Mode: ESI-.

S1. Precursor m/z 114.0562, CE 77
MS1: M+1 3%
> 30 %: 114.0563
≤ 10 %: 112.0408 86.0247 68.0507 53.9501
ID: Ion formula C5H8NO2-; adduct and structure open. Likely class: Carboxylic acids and derivatives. RT 7.2 min.
Peak formulas, by exact mass: 114.0563: C5H8NO2- precursor; 86.0247: C3H4NO2- (loss of C2H4); 68.0507: C4H6N- (loss of CH2O2)

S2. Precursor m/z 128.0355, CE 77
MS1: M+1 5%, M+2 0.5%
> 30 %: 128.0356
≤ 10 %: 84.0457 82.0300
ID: Ion formula C5H6NO3-; adduct and structure open. Likely class: Carboxylic acids and derivatives. RT 7.6 min.
Peak formulas, by exact mass: 128.0356: C5H6NO3- precursor; 84.0457: C4H6NO- (loss of CO2); 82.0300: C4H4NO- (loss of CH2O2)

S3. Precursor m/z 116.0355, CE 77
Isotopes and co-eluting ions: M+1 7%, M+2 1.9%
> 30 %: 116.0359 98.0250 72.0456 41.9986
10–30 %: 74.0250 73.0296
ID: Ion formula C4H6NO3-; adduct and structure open. RT 7.9 min.
Peak formulas, by exact mass: 116.0359: C4H6NO3- precursor; 98.0250: C4H4NO2- (loss of H2O); 74.0250: C2H4NO2- (loss of C2H2O); 73.0296: C3H5O2- (loss of HNCO); 72.0456: C3H6NO- (loss of CO2); 41.9986: CNO- (loss of C3H6O2)

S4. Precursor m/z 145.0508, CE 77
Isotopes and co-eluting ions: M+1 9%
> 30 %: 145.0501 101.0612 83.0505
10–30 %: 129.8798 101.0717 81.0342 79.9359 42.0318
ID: Ion formula C6H9O4-; adduct and structure open. Likely class: Fatty Acyls. RT 7.9 min.
Peak formulas, by exact mass: 145.0501: C6H9O4- precursor; 101.0612: C5H9O2- (loss of CO2); 83.0505: C5H7O- (loss of CH2O3); 81.0342: C5H5O- (loss of CH2O2 + H2O)

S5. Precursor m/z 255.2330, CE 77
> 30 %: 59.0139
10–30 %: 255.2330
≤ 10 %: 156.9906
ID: C16H31O2-; most likely C16H32O2 as [M-H]-. No structure assigned. Likely class: Fatty Acyls. RT 8.1 min.
Candidates for C16H32O2 [M-H]-, with the chance of each: 30% Palmitic acid, CCCCCCCCCCCCCCCC(=O)O; 7% Tetradecyl acetate, CCCCCCCCCCCCCCOC(C)=O; 63% not listed
Peak formulas, by exact mass: 255.2330: C16H31O2- precursor; 59.0139: C2H3O2-

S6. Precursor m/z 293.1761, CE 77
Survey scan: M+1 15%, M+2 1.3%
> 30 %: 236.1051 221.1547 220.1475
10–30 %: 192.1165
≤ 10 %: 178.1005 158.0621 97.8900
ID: Formula only (level 4): ion C17H25O4-; adduct uncertain. RT 8.6 min.
Peak formulas, by exact mass: 236.1051: C13H16O4-•; 221.1547: C14H21O2- (loss of C3H4O2); 220.1475: C14H20O2-•; 192.1165: C12H16O2-•

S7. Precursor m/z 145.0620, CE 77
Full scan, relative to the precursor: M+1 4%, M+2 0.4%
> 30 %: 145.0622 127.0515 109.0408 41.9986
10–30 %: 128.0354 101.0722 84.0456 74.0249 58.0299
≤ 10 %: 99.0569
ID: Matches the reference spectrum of Glutamine. Formula C5H10N2O3, ion [M-H]-, structure NC(CCC(N)=O)C(=O)O. Alternative with the same formula: Ala-gly (CC(N)C(=O)NCC(=O)O). (Organic acids and derivatives > Carboxylic acids and derivatives). RT 9.9 min.
Peak formulas, by exact mass: 145.0622: C5H9N2O3- precursor; 128.0354: C5H6NO3- (loss of NH3); 127.0515: C5H7N2O2- (loss of H2O); 109.0408: C5H5N2O- (loss of 2 H2O); 101.0722: C4H9N2O- (loss of CO2); 99.0569: C4H7N2O- (loss of CH2O2); 84.0456: C4H6NO- (loss of CH3NO2); 74.0249: C2H4NO2- (loss of C3H5NO); 58.0299: C2H4NO- (loss of C3H5NO2); 41.9986: CNO-

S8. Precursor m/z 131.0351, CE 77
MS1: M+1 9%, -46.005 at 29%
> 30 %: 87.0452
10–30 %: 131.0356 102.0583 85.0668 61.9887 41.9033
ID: Ion formula C5H7O4-; adduct and structure open. RT 10.2 min.
Peak formulas, by exact mass: 131.0356: C5H7O4- precursor; 87.0452: C4H7O2- (loss of CO2)

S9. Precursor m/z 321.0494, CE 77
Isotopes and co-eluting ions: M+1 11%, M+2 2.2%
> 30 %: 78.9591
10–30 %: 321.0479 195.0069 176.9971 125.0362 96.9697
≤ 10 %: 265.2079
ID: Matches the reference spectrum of Thymidine 5'-monophosphate. Formula C10H15N2O8P, ion [M-H]-, structure OP(=O)(O)OCC1OC(n2cc(C)c(=O)[nH]c2=O)CC1O. Belongs to Pyrimidine nucleotides. RT 10.3 min.
Peak formulas, by exact mass: 321.0479: C10H14N2O8P- precursor; 195.0069: C5H8O6P- from *C1CC(O)C(COP(=O)(O)O)O1; 125.0362: C5H5N2O2- from *n1cc(C)c(=O)[nH]c1=O; 96.9697: H2O4P- dihydrogen phosphate; 78.9591: O3P- metaphosphate

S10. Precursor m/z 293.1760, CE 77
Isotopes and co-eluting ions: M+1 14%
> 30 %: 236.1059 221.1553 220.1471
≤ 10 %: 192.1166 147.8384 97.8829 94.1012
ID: Formula only (level 4): ion C17H25O4-; adduct uncertain. RT 10.5 min.
Peak formulas, by exact mass: 236.1059: C13H16O4-•; 221.1553: C14H21O2- (loss of C3H4O2); 220.1471: C14H20O2-•

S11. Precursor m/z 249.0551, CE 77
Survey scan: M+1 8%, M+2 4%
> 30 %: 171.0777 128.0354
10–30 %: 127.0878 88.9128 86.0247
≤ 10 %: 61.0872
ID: gamma-Glutamylcysteine, NC(CCC(=O)NC(CS)C(=O)O)C(=O)O; C8H14N2O5S, [M-H]-. No standard was run. Likely class: Carboxylic acids and derivatives. RT 11.0 min.
Candidates for C8H14N2O5S [M-H]-, with the chance of each: 91% gamma-Glutamylcysteine, NC(CCC(=O)NC(CS)C(=O)O)C(=O)O; 9% not listed
Peak formulas, by exact mass: 171.0777: C7H11N2O3- (loss of CH2O2S); 128.0354: C5H6NO3- from *C(=O)CCC(N)C(=O)O; 127.0878: C6H11N2O-; 86.0247: C3H4NO2-

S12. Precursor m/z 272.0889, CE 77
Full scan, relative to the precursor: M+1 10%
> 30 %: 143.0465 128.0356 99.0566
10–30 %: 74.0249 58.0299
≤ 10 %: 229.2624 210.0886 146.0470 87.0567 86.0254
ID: Ion formula C10H14N3O6-; adduct and structure open. Likely class: Carboxylic acids and derivatives. RT 11.2 min.
Peak formulas, by exact mass: 210.0886: C9H12N3O3- (loss of CH2O3); 146.0470: C5H8NO4-; 143.0465: C5H7N2O3-; 128.0356: C5H6NO3-; 99.0566: C4H7N2O-; 87.0567: C3H7N2O-; 86.0254: C3H4NO2-; 74.0249: C2H4NO2-; 58.0299: C2H4NO-

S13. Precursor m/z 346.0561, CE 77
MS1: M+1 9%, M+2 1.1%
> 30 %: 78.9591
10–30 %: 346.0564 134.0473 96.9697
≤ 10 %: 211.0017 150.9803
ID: [M-H]-, C10H14N5O7P, Nc1ncnc2c1ncn2C1OC(COP(=O)(O)O)C(O)C1O, adenosine 5'-monophosphate [level 2] Ambiguous: 3'-AMP (Nc1ncnc2c1ncn2C1OC(CO)C(OP(=O)(O)O)C1O) fits too. Compound class: Nucleosides, nucleotides, and analogues > Purine nucleotides. RT 11.3 min.
Peak formulas, by exact mass: 346.0564: C10H13N5O7P- precursor; 211.0017: C5H8O7P-; 150.9803: C3H4O5P-; 134.0473: C5H4N5-; 96.9697: H2O4P-; 78.9591: O3P-

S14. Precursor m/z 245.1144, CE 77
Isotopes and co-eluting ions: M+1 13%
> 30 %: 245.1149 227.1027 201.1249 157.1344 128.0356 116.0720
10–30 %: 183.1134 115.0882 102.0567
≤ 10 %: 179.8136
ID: Putatively Val-Glu (C10H18N2O5, [M-H]-): CC(C)C(N)C(=O)NC(CCC(=O)O)C(=O)O. Compound class: Organic acids and derivatives / Carboxylic acids and derivatives. RT 11.3 min.
Peak formulas, by exact mass: 245.1149: C10H17N2O5- precursor; 201.1249: C9H17N2O3- (loss of CO2); 183.1134: C9H15N2O2- (loss of CH2O3); 157.1344: C8H17N2O- (loss of C2O4); 128.0356: C5H6NO3-; 116.0720: C5H10NO2-; 115.0882: C5H11N2O- from *NC(=O)C(N)C(C)C; 102.0567: C4H8NO2-

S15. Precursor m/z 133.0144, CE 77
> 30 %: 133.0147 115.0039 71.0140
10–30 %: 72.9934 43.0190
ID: Ion formula C4H5O5-; adduct and structure open. RT 11.4 min.
Peak formulas, by exact mass: 133.0147: C4H5O5- precursor; 115.0039: C4H3O4- (loss of H2O); 72.9934: C2HO3- (loss of C2H4O2); 71.0140: C3H3O2- (loss of CH2O3); 43.0190: C2H3O- (loss of C2H2O4)

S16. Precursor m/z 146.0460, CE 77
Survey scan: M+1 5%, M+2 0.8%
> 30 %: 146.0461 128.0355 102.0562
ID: glutamic acid, NC(CCC(=O)O)C(=O)O; C5H9NO4, [M-H]-. No standard was run. Likely class: Carboxylic acids and derivatives. RT 11.5 min.
Candidates for C5H9NO4 [M-H]-, with the chance of each: 96% glutamic acid, NC(CCC(=O)O)C(=O)O; 4% not listed
Peak formulas, by exact mass: 146.0461: C5H8NO4- precursor; 128.0355: C5H6NO3- (loss of H2O); 102.0562: C4H8NO2- (loss of CO2)

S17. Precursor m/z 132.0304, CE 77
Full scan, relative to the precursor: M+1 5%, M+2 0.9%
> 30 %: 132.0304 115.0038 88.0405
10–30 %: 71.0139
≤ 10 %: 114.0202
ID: Aspartic acid, NC(CC(=O)O)C(=O)O; C4H7NO4, [M-H]-. No standard was run. Likely class: Carboxylic acids and derivatives. RT 11.6 min.
Candidates for C4H7NO4 [M-H]-, with the chance of each: 97% Aspartic acid, NC(CC(=O)O)C(=O)O; 3% not listed
Peak formulas, by exact mass: 132.0304: C4H6NO4- precursor; 115.0038: C4H3O4- (loss of NH3); 114.0202: C4H4NO3- (loss of H2O); 88.0405: C3H6NO2- (loss of CO2); 71.0139: C3H3O2- (loss of CH3NO2)

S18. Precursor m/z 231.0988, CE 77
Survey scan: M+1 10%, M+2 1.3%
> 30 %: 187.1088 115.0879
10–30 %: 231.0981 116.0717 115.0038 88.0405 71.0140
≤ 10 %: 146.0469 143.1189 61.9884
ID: Ion formula C9H15N2O5-; adduct and structure open. Likely class: Carboxylic acids and derivatives. RT 11.7 min.
Peak formulas, by exact mass: 231.0981: C9H15N2O5- precursor; 187.1088: C8H15N2O3- (loss of CO2); 146.0469: C5H8NO4- (loss of C4H7NO); 143.1189: C7H15N2O- (loss of C2O4); 116.0717: C5H10NO2-; 115.0879: C5H11N2O-; 115.0038: C4H3O4-; 88.0405: C3H6NO2-; 71.0140: C3H3O2-

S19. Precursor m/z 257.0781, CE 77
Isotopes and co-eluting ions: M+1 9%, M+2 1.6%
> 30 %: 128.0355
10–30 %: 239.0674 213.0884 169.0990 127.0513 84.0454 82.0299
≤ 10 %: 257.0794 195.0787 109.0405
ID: Ion formula C10H13N2O6-; adduct and structure open. Likely class: Carboxylic acids and derivatives. RT 11.8 min.
Peak formulas, by exact mass: 257.0794: C10H13N2O6- precursor; 239.0674: C10H11N2O5- (loss of H2O); 213.0884: C9H13N2O4- (loss of CO2); 169.0990: C8H13N2O2- (loss of C2O4); 128.0355: C5H6NO3-; 127.0513: C5H7N2O2-; 109.0405: C5H5N2O-; 84.0454: C4H6NO-; 82.0299: C4H4NO-

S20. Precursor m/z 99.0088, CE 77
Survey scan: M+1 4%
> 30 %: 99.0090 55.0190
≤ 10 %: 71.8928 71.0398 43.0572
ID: C4H3O3-; most likely C4H4O3 as [M-H]-. No structure assigned. RT 12.0 min.
Candidates for C4H4O3 [M-H]-, with the chance of each: 8% Succinic anhydride, O=C1CCC(=O)O1; 3% O=C(O)C1=CC1O (in silico); 89% not listed
Peak formulas, by exact mass: 99.0090: C4H3O3- precursor; 55.0190: C3H3O- (loss of CO2)

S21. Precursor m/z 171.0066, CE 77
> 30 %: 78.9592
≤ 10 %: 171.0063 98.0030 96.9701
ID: C3H8O6P-; most likely C3H9O6P as [M-H]-. No structure assigned. RT 12.0 min.
Candidates for C3H9O6P [M-H]-, with the chance of each: 41% Glycerol 3-phosphate, O=P(O)(O)OCC(O)CO; 13% Glycerol 2-phosphate, O=P(O)(O)OC(CO)CO; 10% 1,1-dihydroxypropan-2-yl dihydrogen phosphate, CC(OP(=O)(O)O)C(O)O; 3% 1-hydroperoxypropan-2-yl dihydrogen phosphate, CC(COO)OP(=O)(O)O; 33% not listed
Peak formulas, by exact mass: 171.0063: C3H8O6P- precursor; 96.9701: H2O4P- (loss of C3H6O2); 78.9592: O3P- (loss of C3H8O3)

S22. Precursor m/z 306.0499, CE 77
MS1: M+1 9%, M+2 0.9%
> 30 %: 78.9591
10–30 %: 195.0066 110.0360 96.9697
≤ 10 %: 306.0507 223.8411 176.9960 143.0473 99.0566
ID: C9H14N3O7P, seen as [M-H]-. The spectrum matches 2'-deoxycytidine 5'-monophosphate, n1c(N)ccn(C2CC(O)C(COP(=O)(O)O)O2)c1=O (MSI level 2). (Nucleosides, nucleotides, and analogues / Pyrimidine nucleotides). RT 12.2 min.
Peak formulas, by exact mass: 306.0507: C9H13N3O7P- precursor; 195.0066: C5H8O6P- from *C1CC(O)C(COP(=O)(O)O)O1; 176.9960: C5H6O5P-; 110.0360: C4H4N3O- from *n1ccc(N)nc1=O; 96.9697: H2O4P- dihydrogen phosphate; 78.9591: O3P- metaphosphate

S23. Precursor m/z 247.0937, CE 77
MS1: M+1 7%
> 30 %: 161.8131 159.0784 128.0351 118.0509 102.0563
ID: Ion formula C9H15N2O6-; adduct and structure open. Likely class: Carboxylic acids and derivatives. RT 12.3 min.
Peak formulas, by exact mass: 159.0784: C6H11N2O3- (loss of C3H4O3); 128.0351: C5H6NO3-; 118.0509: C4H8NO3-; 102.0563: C4H8NO2-

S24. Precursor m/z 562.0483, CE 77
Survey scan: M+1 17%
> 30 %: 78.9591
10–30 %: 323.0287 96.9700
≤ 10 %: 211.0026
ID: C15H22N3O16P2-; most likely C15H23N3O16P2 as [M-H]-. No structure assigned. Likely class: Pyrimidine nucleotides. RT 12.4 min.
Candidates for C15H23N3O16P2 [M-H]-, with the chance of each: 15% UDP-4-deoxy-4-formamido-arabinopyranose, O=CNC1COC(OP(=O)(O)OP(=O)(O)OCC2OC(n3ccc(=O)[nH]c3=O)C(O)C2O)C(O)C1O; 85% not listed
Peak formulas, by exact mass: 323.0287: C9H12N2O9P-; 96.9700: H2O4P-; 78.9591: O3P-

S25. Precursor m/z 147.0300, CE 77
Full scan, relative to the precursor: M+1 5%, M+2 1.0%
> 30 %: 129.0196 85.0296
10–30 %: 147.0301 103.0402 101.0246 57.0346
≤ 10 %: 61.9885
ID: C5H8O5, seen as [M-H]-. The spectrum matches 2-Hydroxyglutaric acid, O=C(O)CCC(O)C(=O)O (MSI level 2). The spectrum does not separate it from 3-Hydroxyglutaric acid (O=C(O)CC(O)CC(=O)O). Belongs to Organic acids and derivatives > Hydroxy acids and derivatives. RT 12.4 min.
Peak formulas, by exact mass: 147.0301: C5H7O5- precursor; 129.0196: C5H5O4- (loss of H2O); 103.0402: C4H7O3- (loss of CO2); 101.0246: C4H5O3- (loss of CH2O2); 85.0296: C4H5O2- (loss of CH2O3); 57.0346: C3H5O- (loss of C2H2O4)

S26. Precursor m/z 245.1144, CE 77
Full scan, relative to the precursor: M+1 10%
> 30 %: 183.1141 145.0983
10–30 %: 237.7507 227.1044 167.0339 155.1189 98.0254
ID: C10H17N2O5-; most likely C10H18N2O5 as [M-H]-. No structure assigned. Likely class: Carboxylic acids and derivatives. RT 12.5 min.
Candidates for C10H18N2O5 [M-H]-, with the chance of each: 35% 6-amino-2-(3-carboxypropanoylamino)hexanoic acid, NCCCCC(NC(=O)CCC(=O)O)C(=O)O; 65% not listed
Peak formulas, by exact mass: 227.1044: C10H15N2O4- (loss of H2O); 183.1141: C9H15N2O2- (loss of CH2O3); 155.1189: C8H15N2O- (loss of C2H2O4); 145.0983: C6H13N2O2-; 98.0254: C4H4NO2-

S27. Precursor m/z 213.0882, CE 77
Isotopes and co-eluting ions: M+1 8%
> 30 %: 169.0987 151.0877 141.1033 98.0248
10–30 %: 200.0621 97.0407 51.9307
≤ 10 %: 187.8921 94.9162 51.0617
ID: Ion formula C9H13N2O4-; adduct and structure open. Likely class: Carboxylic acids and derivatives. RT 12.5 min.
Peak formulas, by exact mass: 169.0987: C8H13N2O2- (loss of CO2); 151.0877: C8H11N2O- (loss of CH2O3); 141.1033: C7H13N2O- (loss of C2O3); 98.0248: C4H4NO2-; 97.0407: C4H5N2O-

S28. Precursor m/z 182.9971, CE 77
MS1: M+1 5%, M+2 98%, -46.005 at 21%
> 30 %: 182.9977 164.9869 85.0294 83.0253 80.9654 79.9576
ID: Ion formula C4H7O6S-; adduct and structure open. RT 12.5 min.
Peak formulas, by exact mass: 182.9977: C4H7O6S- precursor; 164.9869: C4H5O5S- (loss of H2O); 85.0294: C4H5O2- (loss of H2O4S); 80.9654: HO3S-

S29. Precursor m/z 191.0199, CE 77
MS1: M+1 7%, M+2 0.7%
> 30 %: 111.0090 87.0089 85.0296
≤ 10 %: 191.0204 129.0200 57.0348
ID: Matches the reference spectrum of Citric acid. Formula C6H8O7, ion [M-H]-, structure OC(=O)C(O)(CC(=O)O)CC(=O)O. Belongs to Organic acids and derivatives > Carboxylic acids and derivatives. RT 12.6 min.
Peak formulas, by exact mass: 191.0204: C6H7O7- precursor; 129.0200: C5H5O4- (loss of CH2O3); 111.0090: C5H3O3- (loss of CH4O4); 87.0089: C3H3O3-; 85.0296: C4H5O2-; 57.0348: C3H5O-

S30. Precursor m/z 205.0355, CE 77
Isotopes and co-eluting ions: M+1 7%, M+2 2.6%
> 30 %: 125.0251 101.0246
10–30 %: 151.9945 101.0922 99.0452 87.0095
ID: C7H9O7-; most likely C7H10O7 as [M-H]-. No structure assigned. Likely class: Carboxylic acids and derivatives. RT 12.6 min.
Candidates for C7H10O7 [M-H]-, with the chance of each: 17% Homocitric acid, O=C(O)CCC(O)(CC(=O)O)C(=O)O; 16% 2-methylcitrate, CC(C(=O)O)C(O)(CC(=O)O)C(=O)O; 11% 3-(carboxymethyl)-3-hydroxypentanedioic acid, O=C(O)CC(O)(CC(=O)O)CC(=O)O; 5% 2-methylisocitrate, CC(O)(C(=O)O)C(CC(=O)O)C(=O)O; 51% not listed
Peak formulas, by exact mass: 125.0251: C6H5O3- (loss of CH4O4); 101.0246: C4H5O3-; 99.0452: C5H7O2-; 87.0095: C3H3O3-

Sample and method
Sample origin: Escherichia coli
MS platform: Thermo Orbitrap Exploris 240
Treatment: untreated growth control
Time: 0 h
Strain: clinical isolate
Material: bacterial cell pellet
Project: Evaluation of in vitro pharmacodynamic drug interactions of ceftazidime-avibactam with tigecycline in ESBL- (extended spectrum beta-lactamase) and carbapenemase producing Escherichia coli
